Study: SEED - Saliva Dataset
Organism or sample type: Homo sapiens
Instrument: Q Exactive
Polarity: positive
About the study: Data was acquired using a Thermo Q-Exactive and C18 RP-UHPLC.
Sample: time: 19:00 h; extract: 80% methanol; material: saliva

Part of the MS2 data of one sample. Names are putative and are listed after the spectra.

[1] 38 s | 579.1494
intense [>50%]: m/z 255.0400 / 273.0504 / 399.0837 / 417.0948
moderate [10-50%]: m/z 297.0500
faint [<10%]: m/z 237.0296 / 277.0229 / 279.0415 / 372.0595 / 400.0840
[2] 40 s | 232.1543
intense [>50%]: m/z 85.0285 [C4H5O2+]
moderate [10-50%]: m/z 88.0757 / 173.0809 [C8H13O4+ (loss of C3H9N)] / 232.1548 [precursor]
faint [<10%]: m/z 60.0812 [C3H10N+] / 86.0965 / 214.1078
[3] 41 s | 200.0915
intense [>50%]: m/z 70.0655 [C4H8N+] / 130.0863 [C6H12NO2+ (loss of C3H2O2)] / 200.0916 [precursor]
moderate [10-50%]: m/z 84.0809 [C5H10N+] / 112.0393 [C5H6NO2+ (loss of C4H8O2)] / 112.0756 [C6H10NO+ (loss of C3H4O3)] / 112.0868 / 154.0863 [C8H12NO2+ (loss of CH2O2)] / 181.0719 / 182.0815 [C9H12NO3+ (loss of H2O)]
[4] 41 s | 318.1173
intense [>50%]: m/z 126.0550 [C6H8NO2+]
moderate [10-50%]: m/z 84.0445 [C4H6NO+] / 108.0444 [C6H6NO+] / 139.1230 / 168.0655 [C8H10NO3+]
faint [<10%]: m/z 70.0654 [C4H8N+] / 98.0602 [C5H8NO+] / 127.0585 / 138.0556 [C7H8NO2+]
[5] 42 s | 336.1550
intense [>50%]: m/z 228.1133 [C13H14N3O+] / 336.1549 [precursor]
moderate [10-50%]: m/z 70.0653 [C4H8N+] / 127.0864 [C6H11N2O+] / 155.0813 [C7H11N2O2+] / 230.1287 [C13H16N3O+] / 258.1237 [C14H16N3O2+ (loss of C2H6O3)] / 282.1236 [C16H16N3O2+ (loss of 3 H2O)] / 300.1329 [C16H18N3O3+ (loss of 2 H2O)] / 318.1440 [C16H20N3O4+ (loss of H2O)]

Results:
1 (579.1494): No confident match or formula.
2 (232.1543): Lipid CAR 4:0 (C11H21NO4, [M+H]+), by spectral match. (acylcarnitine)
3 (200.0915): The ion is C9H14NO4+.
Candidates for C9H13NO4 [M+H]+, with the chance of each: methyl (2S)-1-(2-oxopropanoyl)pyrrolidine-2-carboxylate, COC(=O)C1CCCN1C(=O)C(C)=O, p=0.15; 1-(2-oxopropanoyl)piperidine-2-carboxylic acid, CC(=O)C(=O)N1CCCCC1C(=O)O, p=0.04; not listed, p=0.81
4 (318.1173): The ion is C13H20NO8+.
5 (336.1550): Likely formula C16H21N3O5 ([M+H]+, ion C16H22N3O5+). Estimated probability 0.87.
Candidates for C16H21N3O5 [M+H]+, with the chance of each: Cc1cc(C)cc(-c2n[nH]c(C3OC(CO)C(O)C(O)C3O)n2)c1, p=0.11; Cc1nccn1-c1cccc(NCC(=O)C(O)C(O)C(O)CO)c1 (in silico), p=0.03; Cn1c(CCCC(=O)O)nc2cc(N(CCO)CC(=O)O)ccc21 (in silico), p=0.03; not listed, p=0.83
